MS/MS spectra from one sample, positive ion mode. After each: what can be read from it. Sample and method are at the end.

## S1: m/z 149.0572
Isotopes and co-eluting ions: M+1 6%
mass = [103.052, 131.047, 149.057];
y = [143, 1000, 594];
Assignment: Ion formula C7H10NaO2+; adduct and structure open. RT = 12.2 min CE 35.
Peak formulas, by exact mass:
- 131.047 C7H8NaO+ (H2O lost)
- 149.057 precursor

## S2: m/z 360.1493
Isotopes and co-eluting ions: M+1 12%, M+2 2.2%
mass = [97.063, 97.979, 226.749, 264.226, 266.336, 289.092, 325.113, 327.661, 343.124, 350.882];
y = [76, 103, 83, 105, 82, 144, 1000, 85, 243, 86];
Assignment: Ion formula C12H26NO11+; adduct and structure open. RT = 15.4 min CE 35.
Peak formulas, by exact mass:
- 289.092 C12H17O8+ (H9NO3 lost)
- 325.113 C12H21O10+ (H2O + NH3 lost)
- 343.124 C12H23O11+ (NH3 lost)

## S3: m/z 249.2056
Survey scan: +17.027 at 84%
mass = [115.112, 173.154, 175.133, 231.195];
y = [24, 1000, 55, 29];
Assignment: Likely formula C13H28O4 ([M+H]+, ion C13H29O4+). Likely class: Organooxygen compounds. RT = 5.6 min CE 35.
Peak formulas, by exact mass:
- 173.154 C10H21O2+ (C3H8O2 lost)
- 175.133 C9H19O3+ (C4H10O lost)

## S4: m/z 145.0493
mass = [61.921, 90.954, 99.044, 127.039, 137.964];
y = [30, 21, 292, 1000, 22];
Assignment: Ion formula C6H9O4+; adduct and structure open. RT = 19.5 min CE 35.
Peak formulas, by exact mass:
- 99.044 C5H7O2+ (CH2O2 lost)
- 127.039 C6H7O3+ (H2O lost)

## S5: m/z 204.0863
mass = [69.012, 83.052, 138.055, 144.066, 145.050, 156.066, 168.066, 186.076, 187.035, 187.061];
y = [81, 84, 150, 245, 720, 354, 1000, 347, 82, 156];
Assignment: Ion formula C8H14NO5+; adduct and structure open. RT = 16.5 min CE 35.
Peak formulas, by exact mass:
- 138.055 C7H8NO2+ (CH6O3 lost)
- 144.066 C6H10NO3+ (C2H4O2 lost)
- 145.050 C6H9O4+ (C2H5NO lost)
- 156.066 C7H10NO3+ (CH4O2 lost)
- 168.066 C8H10NO3+ (2 H2O lost)
- 186.076 C8H12NO4+ (H2O lost)
- 187.061 C8H11O5+ (NH3 lost)

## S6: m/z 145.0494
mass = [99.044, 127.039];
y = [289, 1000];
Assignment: Ion formula C6H9O4+; adduct and structure open. RT = 16.9 min CE 35.
Peak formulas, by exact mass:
- 99.044 C5H7O2+ (CH2O2 lost)
- 127.039 C6H7O3+ (H2O lost)

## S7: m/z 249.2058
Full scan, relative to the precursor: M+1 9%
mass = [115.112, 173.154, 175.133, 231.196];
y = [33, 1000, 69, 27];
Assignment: Likely formula C13H28O4 ([M+H]+, ion C13H29O4+). RT = 6.4 min CE 35.
Peak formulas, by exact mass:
- 173.154 C10H21O2+ (C3H8O2 lost)
- 175.133 C9H19O3+ (C4H10O lost)

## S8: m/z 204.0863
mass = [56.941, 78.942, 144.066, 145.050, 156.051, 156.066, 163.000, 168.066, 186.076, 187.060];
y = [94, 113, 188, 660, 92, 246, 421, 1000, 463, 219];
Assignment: Ion formula C8H14NO5+; adduct and structure open. RT = 20.0 min CE 35.
Peak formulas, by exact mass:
- 144.066 C6H10NO3+ (C2H4O2 lost)
- 145.050 C6H9O4+ (C2H5NO lost)
- 156.066 C7H10NO3+ (CH4O2 lost)
- 168.066 C8H10NO3+ (2 H2O lost)
- 186.076 C8H12NO4+ (H2O lost)
- 187.060 C8H11O5+ (NH3 lost)

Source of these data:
Listed for the study as a whole: Petroselinum crispum, blank sample
MS platform: LTQ-FT (Thermo Fisher Scientific)
Sample metadata: cultivar: Paramount; tissue: shoot; treatment: greenhouse grown, 15N labeled; organism: Petroselinum crispum
Study: LC-MS analysis of parsley
Accession: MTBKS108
